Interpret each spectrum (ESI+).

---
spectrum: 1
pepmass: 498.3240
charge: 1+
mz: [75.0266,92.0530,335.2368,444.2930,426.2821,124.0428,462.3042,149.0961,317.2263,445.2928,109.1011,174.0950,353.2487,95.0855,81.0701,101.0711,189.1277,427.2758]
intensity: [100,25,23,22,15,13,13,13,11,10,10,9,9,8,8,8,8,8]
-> Likely formula C27H47NO5S ([M+H]+, ion C27H48NO5S+). Class: Steroids and steroid derivatives. (p = 0.93). Eluted at 238 s.
Fragment ions: 462.3042 C27H44NO3S+; 444.2930 C27H42NO2S+; 426.2821 C27H40NOS+; 335.2368 C24H31O+; 317.2263 C24H29+; 189.1277 C13H17O+; 174.0950 C8H16NOS+; 149.0961 C10H13O+; 124.0428 C3H10NO2S+; 109.1011 C8H13+; 95.0855 C7H11+; 92.0530 C3H10NS+; 81.0701 C6H9+; 75.0266 C3H7S+
Structure candidates for C27H47NO5S [M+H]+, most likely first: CSCCNC(=O)CCC(C)C1CCC2C3C(O)C(O)C4CC(O)CCC4(C)C3CC(O)C12C (in silico), p=14%; CSCCNC(=O)CCC(C)C1CCC2C3C(O)CC4(O)CC(O)CCC4(C)C3CC(O)C12C (in silico), p=3%; something else, p=83%

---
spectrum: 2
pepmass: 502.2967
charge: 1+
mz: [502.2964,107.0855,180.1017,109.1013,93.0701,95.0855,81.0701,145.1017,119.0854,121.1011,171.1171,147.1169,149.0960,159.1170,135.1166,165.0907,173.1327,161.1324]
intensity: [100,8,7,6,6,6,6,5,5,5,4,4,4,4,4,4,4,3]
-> Likely formula C27H45NO4S ([M+Na]+, ion C27H45NNaO4S+). Class: Steroids and steroid derivatives. This ion alone may not settle the call. (p = 0.91). Eluted at 229 s.
Fragment ions: 502.2964 precursor; 180.1017 C10H14NO2+; 173.1327 C13H17+; 171.1171 C13H15+; 165.0907 C10H13O2+; 161.1324 C12H17+; 159.1170 C12H15+; 149.0960 C10H13O+; 147.1169 C11H15+; 145.1017 C11H13+; 135.1166 C10H15+; 121.1011 C9H13+; 119.0854 C9H11+; 109.1013 C8H13+; 107.0855 C8H11+; 95.0855 C7H11+; 93.0701 C7H9+; 81.0701 C6H9+

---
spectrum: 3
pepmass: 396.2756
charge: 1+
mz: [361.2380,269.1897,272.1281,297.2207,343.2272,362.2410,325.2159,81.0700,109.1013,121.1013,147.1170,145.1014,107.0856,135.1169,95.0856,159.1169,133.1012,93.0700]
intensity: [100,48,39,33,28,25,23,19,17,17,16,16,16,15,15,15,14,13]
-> Likely formula C22H34O5 ([M+NH4]+, ion C22H38NO5+). Class: Steroids and steroid derivatives. (p = 0.97). Eluted at 224 s.
Fragment ions: 361.2380 C22H33O4+; 343.2272 C22H31O3+; 325.2159 C22H29O2+; 297.2207 C21H29O+; 269.1897 C19H25O+; 159.1169 C12H15+; 147.1170 C11H15+; 145.1014 C11H13+; 135.1169 C10H15+; 133.1012 C10H13+; 121.1013 C9H13+; 109.1013 C8H13+; 107.0856 C8H11+; 95.0856 C7H11+; 93.0700 C7H9+; 81.0700 C6H9+

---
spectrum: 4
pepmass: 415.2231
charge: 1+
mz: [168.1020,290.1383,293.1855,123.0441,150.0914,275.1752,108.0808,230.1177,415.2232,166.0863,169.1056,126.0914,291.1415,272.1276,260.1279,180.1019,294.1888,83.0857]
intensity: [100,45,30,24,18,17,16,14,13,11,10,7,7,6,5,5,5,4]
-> The ion is C23H31N2O5+. (p = 0.93). Eluted at 208 s.
Fragment ions: 415.2232 precursor; 293.1855 C16H25N2O3+; 290.1383 C16H20NO4+; 275.1752 C16H23N2O2+; 272.1276 C16H18NO3+; 260.1279 C15H18NO3+; 230.1177 C14H16NO2+; 180.1019 C10H14NO2+; 168.1020 C9H14NO2+; 166.0863 C9H12NO2+; 150.0914 C9H12NO+; 126.0914 C7H12NO+; 123.0441 C7H7O2+; 108.0808 C7H10N+; 83.0857 C6H11+

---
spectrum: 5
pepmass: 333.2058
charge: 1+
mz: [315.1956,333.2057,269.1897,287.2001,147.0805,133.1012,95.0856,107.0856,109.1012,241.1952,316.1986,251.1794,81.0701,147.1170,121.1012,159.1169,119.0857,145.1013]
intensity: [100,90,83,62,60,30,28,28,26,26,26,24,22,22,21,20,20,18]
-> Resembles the [M+H-H2O]+ spectrum of 12,15-dihydroxy-7-methyl-8-oxabicyclo[11.3.0]hexadeca-2,10-dien-9-one (CC1CCCC=CC2CC(O)CC2C(O)C=CC(=O)O1, m/z 263.1642); the precursor differs by +C4H6O. That gives C20H29O4+. The link is tentative. Eluted at 230 s.
Fragment ions: 333.2057 precursor; 315.1956 C20H27O3+; 287.2001 C19H27O2+; 269.1897 C19H25O+; 159.1169 C12H15+; 147.1170 C11H15+; 147.0805 C10H11O+; 145.1013 C11H13+; 133.1012 C10H13+; 121.1012 C9H13+; 119.0857 C9H11+; 109.1012 C8H13+; 107.0856 C8H11+; 95.0856 C7H11+; 81.0701 C6H9+

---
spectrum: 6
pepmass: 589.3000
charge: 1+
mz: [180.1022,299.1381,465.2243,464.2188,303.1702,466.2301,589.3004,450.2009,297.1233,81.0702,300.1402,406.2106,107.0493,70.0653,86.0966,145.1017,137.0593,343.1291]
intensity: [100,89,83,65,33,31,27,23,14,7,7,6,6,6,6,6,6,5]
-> Likely formula C33H40N4O6 ([M+H]+, ion C33H41N4O6+). Class: Tetrapyrroles and derivatives. (p = 0.94). Eluted at 220 s.
Fragment ions: 589.3004 precursor; 465.2243 C28H33O6+; 464.2188 C26H30N3O5+; 450.2009 C25H28N3O5+; 343.1291 C18H19N2O5+; 303.1702 C17H23N2O3+; 299.1381 C17H19N2O3+; 297.1233 C17H17N2O3+; 180.1022 C10H14NO2+; 145.1017 C11H13+; 137.0593 C8H9O2+; 107.0493 C7H7O+; 86.0966 C5H12N+; 81.0702 C6H9+; 70.0653 C4H8N+
Structure candidates for C33H40N4O6 [M+H]+, most likely first: CCC1=C(C)C(C=c2[nH]c(=Cc3[nH]c(CC4NC(=O)C(C)=C4CC)c(C)c3CCC(=O)O)c(CCC(=O)O)c2C)=NC1=O, p=30%; something else, p=70%

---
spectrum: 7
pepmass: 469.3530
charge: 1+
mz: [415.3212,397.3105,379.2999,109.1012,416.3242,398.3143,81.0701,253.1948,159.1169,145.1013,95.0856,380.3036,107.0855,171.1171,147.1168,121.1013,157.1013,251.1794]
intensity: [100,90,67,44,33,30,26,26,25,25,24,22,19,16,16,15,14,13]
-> Level 3: related to the [M+H]+ ion of 5beta-Bufol, CC(CCCC(C)(O)CO)C1CCC2C3C(O)CC4CC(O)CCC4(C)C3CC(O)C12C, with +O (+15.9949 Da). Ion C27H49O6+, neutral C27H48O6. The link is tentative. Eluted at 232 s.
Fragment ions: 415.3212 C27H43O3+; 397.3105 C27H41O2+; 379.2999 C27H39O+; 253.1948 C19H25+; 171.1171 C13H15+; 159.1169 C12H15+; 157.1013 C12H13+; 147.1168 C11H15+; 145.1013 C11H13+; 121.1013 C9H13+; 109.1012 C8H13+; 107.0855 C8H11+; 95.0856 C7H11+

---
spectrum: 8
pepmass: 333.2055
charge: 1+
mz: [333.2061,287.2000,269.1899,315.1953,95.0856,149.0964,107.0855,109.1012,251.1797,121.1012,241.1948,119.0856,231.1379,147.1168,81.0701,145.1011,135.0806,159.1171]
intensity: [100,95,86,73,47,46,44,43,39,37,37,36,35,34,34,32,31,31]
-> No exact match. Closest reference: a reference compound, CC1(C(=O)O)CCCC2(C)C1CCC13CC(CCC21)C1(CO)OC31 ([M+H-H2O]+ 317.2111), shifted by +15.9949 (+O). Ion formula C20H29O4+. The formula is firmer than the structure. Eluted at 190 s.
Fragment ions: 333.2061 precursor; 315.1953 C20H27O3+; 287.2000 C19H27O2+; 269.1899 C19H25O+; 241.1948 C18H25+; 159.1171 C12H15+; 149.0964 C10H13O+; 147.1168 C11H15+; 145.1011 C11H13+; 135.0806 C9H11O+; 121.1012 C9H13+; 119.0856 C9H11+; 109.1012 C8H13+; 107.0855 C8H11+; 95.0856 C7H11+; 81.0701 C6H9+

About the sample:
Sample origin: Rattus norvegicus
Acquired on: Q Exactive
Material: feces
Dataset: ONR RatStudy
Repository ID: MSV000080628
